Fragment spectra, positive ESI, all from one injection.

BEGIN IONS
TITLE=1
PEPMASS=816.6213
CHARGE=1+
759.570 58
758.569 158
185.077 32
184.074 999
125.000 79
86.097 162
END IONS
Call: No confident match or formula. RT = 7.9 min

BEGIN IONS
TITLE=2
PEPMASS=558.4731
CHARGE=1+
397.332 140 C24H45O4+
383.316 378 C23H43O4+
370.304 110
369.300 999 C22H41O4+
355.284 144 C21H39O4+
155.143 228 C10H19O+
141.128 125 C9H17O+
95.086 270 C7H11+
88.113 158
85.102 170 C6H13+
81.071 278 C6H9+
71.086 460 C5H11+
59.061 239
57.071 295 C4H9+
END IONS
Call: C32H64NO6+; most likely C32H60O6 as [M+NH4]+. No structure assigned. Likely class: Glycerolipids. (p = 0.99). RT = 7.9 min

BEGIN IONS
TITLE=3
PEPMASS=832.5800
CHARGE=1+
832.583 480 C46H84NNaO8P+ (precursor)
774.597 41
773.600 62
773.504 79
649.515 134
520.338 99 C24H52NNaO7P+
185.077 100
184.073 999
146.982 503 C2H5NaO4P+
125.000 75
95.086 45 C7H11+
93.070 58 C7H9+
86.097 396 C5H12N+
81.071 49 C6H9+
END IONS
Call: Ion formula C46H84NNaO8P+; adduct and structure open. Likely class: Glycerophospholipids. Another ion of the same compound would help confirm this. (p = 0.92). RT = 8.0 min

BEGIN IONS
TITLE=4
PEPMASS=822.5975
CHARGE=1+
822.602 109 C45H86NNaO8P+ (precursor)
185.077 33
184.073 999
125.000 110
86.097 203 C5H12N+
60.082 36
END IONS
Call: Ion formula C45H86NNaO8P+; adduct and structure open. Likely class: Glycerophospholipids. Another ion of the same compound would help confirm this. (p = 0.96). RT = 8.0 min

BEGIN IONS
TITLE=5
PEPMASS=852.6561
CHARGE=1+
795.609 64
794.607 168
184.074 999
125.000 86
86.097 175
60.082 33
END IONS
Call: No confident match or formula. RT = 8.1 min

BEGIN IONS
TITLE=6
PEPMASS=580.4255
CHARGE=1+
580.426 999 C30H64NO5P2+ (precursor)
563.419 204
562.416 916 C30H62NO4P2+
370.228 772 C16H38NO4P2+
352.217 628 C16H36NO3P2+
316.240 303
108.022 234
95.086 177 C7H11+
81.071 131 C6H9+
78.011 642
71.086 137 C5H11+
69.071 107 C5H9+
60.045 111 C2H6NO+
57.071 134 C4H9+
END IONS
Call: Level 4: C30H63NO5P2 | [M+H]+. RT = 8.4 min

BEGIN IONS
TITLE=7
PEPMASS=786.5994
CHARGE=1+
786.601 112 C44H85NO8P+ (precursor)
185.077 38
184.073 999 C5H15NO4P+
125.000 97 C2H6O4P+
86.097 186 C5H12N+
END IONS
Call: Ion formula C44H85NO8P+; adduct and structure open. Likely class: Glycerophospholipids. (p = 1.00). RT = 8.6 min

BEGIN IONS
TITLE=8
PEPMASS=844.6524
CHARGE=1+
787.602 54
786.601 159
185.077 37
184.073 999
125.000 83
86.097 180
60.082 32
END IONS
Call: No confident match or formula. RT = 8.7 min

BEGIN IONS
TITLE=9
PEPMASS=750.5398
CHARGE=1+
496.340 76 C24H51NO7P+
387.289 64
185.077 106
184.074 999
125.000 93
88.113 262 C5H14N+
86.097 163 C5H12N+
END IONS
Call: Ion formula C41H78NNaO7P+; adduct and structure open. Likely class: Glycerophospholipids. Another ion of the same compound would help confirm this. (p = 0.93). RT = 9.0 min

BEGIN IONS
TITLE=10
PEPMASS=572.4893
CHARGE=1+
384.320 62
383.316 999 C23H43O4+
350.012 35
155.144 183 C10H19O+
137.133 34
102.128 117
95.086 241 C7H11+
88.113 38
85.102 172 C6H13+
81.071 184 C6H9+
74.097 220
71.086 219 C5H11+
59.061 141
57.071 167 C4H9+
END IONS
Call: Ion formula C33H66NO6+; adduct and structure open. Likely class: Glycerolipids. (p = 1.00). RT = 9.3 min

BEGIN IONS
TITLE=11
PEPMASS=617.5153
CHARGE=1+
617.515 999 C39H69O5+ (precursor)
599.502 180
135.117 133 C10H15+
121.101 170 C9H13+
119.086 112 C9H11+
109.101 178 C8H13+
107.086 119 C8H11+
95.086 393 C7H11+
93.071 234 C7H9+
83.086 118 C6H11+
81.071 396 C6H9+
79.055 154 C6H7+
69.071 180 C5H9+
67.055 278 C5H7+
END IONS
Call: Level 3: related to DG 36:2, with -H4 (-4.0313 Da). 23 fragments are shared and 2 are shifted. Likely C39H68O5, observed as [M+H]+. The scaffold is a hypothesis. RT = 9.4 min

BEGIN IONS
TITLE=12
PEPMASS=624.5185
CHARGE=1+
464.381 224
463.379 999 C29H51O4+
328.258 48
327.290 51 C20H39O3+
327.253 987 C19H35O4+
263.237 53 C18H31O+
127.112 529 C8H15O+
109.102 195 C8H13+
95.086 187 C7H11+
88.113 447
81.071 203 C6H9+
67.055 234 C5H7+
59.061 46
57.071 684 C4H9+
END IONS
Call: Ion formula C37H70NO6+; adduct and structure open. Likely class: Glycerolipids. (p = 0.99). RT = 9.5 min

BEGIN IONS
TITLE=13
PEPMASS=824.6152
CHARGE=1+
824.616 117 C47H87NO8P+ (precursor)
184.074 999 C5H15NO4P+
125.000 84 C2H6O4P+
86.097 178 C5H12N+
60.082 37
END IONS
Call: C47H87NO8P+; most likely C47H86NO8P as [M+H]+. No structure assigned. Likely class: Glycerophospholipids. (p = 0.99). RT = 9.6 min

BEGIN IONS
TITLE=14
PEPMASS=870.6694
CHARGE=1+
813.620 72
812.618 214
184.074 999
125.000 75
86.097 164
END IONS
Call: Unassigned. RT = 9.6 min

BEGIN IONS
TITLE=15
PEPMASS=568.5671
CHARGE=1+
568.567 999 C36H74NO3+ (precursor)
330.338 29 C20H44NO2+
313.330 61
312.326 384 C20H42NO+
311.295 269 C20H39O2+
284.295 370 C18H38NO+
284.266 53
283.263 385 C18H35O2+
102.092 87
88.076 172
71.086 52 C5H11+
70.066 78
59.061 343
57.071 60 C4H9+
END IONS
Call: Ion formula C36H74NO3+; adduct and structure open. (p = 0.99). RT = 10.0 min

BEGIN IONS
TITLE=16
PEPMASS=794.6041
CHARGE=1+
794.602 999 C44H86NNaO7P+ (precursor)
735.530 392 C41H77NaO7P+
611.541 82
589.557 64
337.274 310
184.074 240
146.982 800 C2H5NaO4P+
95.086 59 C7H11+
86.097 563 C5H12N+
85.102 336 C6H13+
81.071 76 C6H9+
71.086 511 C5H11+
57.071 394 C4H9+
57.034 148 C3H5O+
END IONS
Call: [M+Na]+ of PC O-36:2, C44H86NO7P. Another ion of the same compound would help confirm this. (p = 0.91). RT = 10.1 min

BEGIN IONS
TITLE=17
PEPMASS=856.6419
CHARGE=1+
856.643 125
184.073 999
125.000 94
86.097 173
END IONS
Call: Not annotated. RT = 10.3 min

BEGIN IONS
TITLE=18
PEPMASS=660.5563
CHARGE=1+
361.274 157 C23H37O3+
339.290 999 C21H39O3+
287.237 148 C20H31O+
269.227 160 C20H29+
203.179 170 C15H23+
119.086 138 C9H11+
95.086 246 C7H11+
93.070 169 C7H9+
91.055 157 C7H7+
83.086 155 C6H11+
81.071 291 C6H9+
69.071 207 C5H9+
67.055 185 C5H7+
59.061 171
END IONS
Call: [M+NH4]+ of DG 38:5, C41H70O5 (rule-based lipid annotation). RT = 10.4 min

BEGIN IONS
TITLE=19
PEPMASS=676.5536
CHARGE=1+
659.524 108
599.504 162 C39H67O4+
380.287 175
379.285 999 C23H39O4+
263.237 119 C18H31O+
245.227 86 C18H29+
109.102 243 C8H13+
95.086 397 C7H11+
93.071 154 C7H9+
91.055 104 C7H7+
81.071 461 C6H9+
79.055 62 C6H7+
69.071 153 C5H9+
67.055 447 C5H7+
END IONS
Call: C41H74NO6+; most likely C41H70O6 as [M+NH4]+. No structure assigned. Likely class: Glycerolipids. (p = 0.90). RT = 10.4 min

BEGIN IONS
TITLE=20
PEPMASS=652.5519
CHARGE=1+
491.410 484 C31H55O4+
463.379 537 C29H51O4+
356.288 112
355.284 999 C21H39O4+
155.143 178 C10H19O+
127.112 299 C8H15O+
109.102 164 C8H13+
95.086 350 C7H11+
88.113 371
85.102 107 C6H13+
81.071 358 C6H9+
71.086 218 C5H11+
67.055 256 C5H7+
57.071 469 C4H9+
END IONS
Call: Ion formula C39H74NO6+; adduct and structure open. Likely class: Glycerolipids. (p = 0.99). RT = 10.7 min

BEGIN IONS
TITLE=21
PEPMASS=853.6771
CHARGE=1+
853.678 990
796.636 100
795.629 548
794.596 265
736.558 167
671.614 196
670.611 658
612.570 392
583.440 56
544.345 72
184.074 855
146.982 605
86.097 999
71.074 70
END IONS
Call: Unassigned. RT = 10.7 min

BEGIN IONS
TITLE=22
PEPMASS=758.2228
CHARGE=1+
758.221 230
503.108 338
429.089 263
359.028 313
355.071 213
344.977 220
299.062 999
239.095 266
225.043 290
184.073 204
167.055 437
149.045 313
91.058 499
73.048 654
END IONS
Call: Not annotated. RT = 10.8 min

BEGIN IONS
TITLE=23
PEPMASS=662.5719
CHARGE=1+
495.266 164
361.274 192 C23H37O3+
342.309 148
341.305 999 C21H41O3+
287.237 238 C20H31O+
269.226 171 C20H29+
203.180 196 C15H23+
119.086 158 C9H11+
95.086 208 C7H11+
91.055 189 C7H7+
81.071 188
71.086 203
67.055 169
57.071 198
END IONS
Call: C41H72O5, [M+NH4]+: DG 18:0_20:4 or an isomer (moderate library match). Class: diacylglycerol. RT = 10.9 min

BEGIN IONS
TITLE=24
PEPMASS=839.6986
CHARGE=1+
839.706 38 C49H96N2O6P+ (precursor)
184.073 999 C5H15NO4P+
125.000 102 C2H6O4P+
86.097 181 C5H12N+
60.082 34
END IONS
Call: C49H96N2O6P+; most likely C49H95N2O6P as [M+H]+. No structure assigned. (p = 0.96). RT = 10.9 min

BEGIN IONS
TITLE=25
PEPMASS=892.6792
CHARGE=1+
892.679 156 C52H95NO8P+ (precursor)
835.670 31
652.601 32
184.074 999 C5H15NO4P+
125.000 106 C2H6O4P+
86.097 186 C5H12N+
END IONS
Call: [M+H]+ of PC 44:5, C52H94NO8P. (p = 0.93). RT = 10.9 min

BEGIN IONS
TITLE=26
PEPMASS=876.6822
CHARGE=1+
876.685 135 C52H95NO7P+ (precursor)
809.653 124
626.586 74
185.077 51
184.074 999 C5H15NO4P+
146.982 50
125.000 102 C2H6O4P+
86.097 227 C5H12N+
END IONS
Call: [M+H]+ of PC O-44:6, C52H94NO7P. (p = 0.97). RT = 11.0 min

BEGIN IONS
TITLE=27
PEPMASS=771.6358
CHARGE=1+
631.621 261
630.619 999 C42H80NO2+
613.611 148
612.609 526 C42H78NO+
390.375 147 C26H48NO+
264.269 803 C18H34N+
184.073 117 C5H15NO4P+
95.086 137 C7H11+
93.071 126 C7H9+
81.071 110 C6H9+
79.055 114 C6H7+
69.071 177 C5H9+
67.055 130 C5H7+
59.061 284 C2H7N2+
END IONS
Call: Ion formula C44H88N2O6P+; adduct and structure open. Likely class: Organic phosphoric acids and derivatives. (p = 0.98). RT = 11.0 min

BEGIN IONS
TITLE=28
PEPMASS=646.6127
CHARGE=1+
629.606 95
628.603 324 C42H78NO2+
610.594 57 C42H76NO+
280.264 94 C18H34NO+
264.269 225 C18H34N+
263.256 98
262.253 999 C18H32N+
250.253 80 C17H32N+
95.086 43 C7H11+
93.070 32
82.066 131 C5H8N+
81.071 53 C6H9+
69.071 32
67.055 43 C5H7+
END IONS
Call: C42H80NO3+; most likely C42H79NO3 as [M+H]+. No structure assigned. Likely class: Sphingolipids. (p = 0.96). RT = 11.1 min

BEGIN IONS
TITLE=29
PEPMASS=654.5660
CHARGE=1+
493.426 564 C31H57O4+
465.394 675 C29H53O4+
355.284 999 C21H39O4+
155.143 182 C10H19O+
127.112 272 C8H15O+
109.102 171 C8H13+
95.086 293 C7H11+
85.102 173 C6H13+
81.071 213 C6H9+
71.086 191 C5H11+
69.071 145 C5H9+
67.055 193 C5H7+
59.061 212
57.071 489 C4H9+
END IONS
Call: triacylglycerol; TG 36:1; C39H72O6; [M+NH4]+. RT = 11.1 min

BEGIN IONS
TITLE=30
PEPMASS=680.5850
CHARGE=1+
492.413 199
491.410 999 C31H55O4+
384.319 124
383.316 877 C23H43O4+
155.143 296 C10H19O+
109.102 109 C8H13+
95.086 529 C7H11+
85.102 230 C6H13+
81.071 501 C6H9+
71.086 362 C5H11+
69.071 88 C5H9+
67.055 229 C5H7+
59.061 561
57.071 141 C4H9+
END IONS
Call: triacylglycerol; TG 38:2; C41H74O6; [M+NH4]+. Sum composition; the individual chains are not resolved. RT = 11.1 min

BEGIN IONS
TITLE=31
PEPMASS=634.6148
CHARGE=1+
617.603 91
616.604 296 C41H78NO2+
598.593 70 C41H76NO+
268.264 125 C17H34NO+
264.268 208 C18H34N+
262.254 42 C18H32N+
251.256 103
250.253 999 C17H32N+
238.253 82 C16H32N+
95.086 35
82.066 82 C5H8N+
59.061 120
END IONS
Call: C41H80NO3+; most likely C41H79NO3 as [M+H]+. No structure assigned. (p = 0.93). RT = 11.2 min

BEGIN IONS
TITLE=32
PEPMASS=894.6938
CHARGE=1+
894.695 147 C52H97NO8P+ (precursor)
837.684 84
654.618 74
184.074 999 C5H15NO4P+
125.000 101 C2H6O4P+
86.097 193 C5H12N+
END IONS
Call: C52H97NO8P+; most likely C52H96NO8P as [M+H]+. No structure assigned. Likely class: Glycerophospholipids. (p = 0.98). RT = 11.3 min

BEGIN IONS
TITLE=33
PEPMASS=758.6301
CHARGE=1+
597.487 171 C39H65O4+
463.378 219 C29H51O4+
461.364 191 C29H49O4+
299.061 284
184.074 999 C9H12O4+•
167.056 101 C5H11O6+
95.086 168 C7H11+
91.058 148
86.097 173 C5H12N+
81.071 127 C6H9+
73.048 102
67.055 149 C5H7+
59.061 349
57.071 143 C4H9+
END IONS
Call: Formula only (level 4): ion C47H84NO6+; adduct uncertain. RT = 11.3 min

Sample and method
Species: Homo sapiens
Study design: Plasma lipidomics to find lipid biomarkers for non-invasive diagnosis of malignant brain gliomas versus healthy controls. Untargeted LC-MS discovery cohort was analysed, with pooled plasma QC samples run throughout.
Extract: chloroform/methanol (2:1)
Material: plasma
Title: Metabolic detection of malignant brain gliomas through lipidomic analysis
Keywords: Malignant brain gliomas, Lipidomics
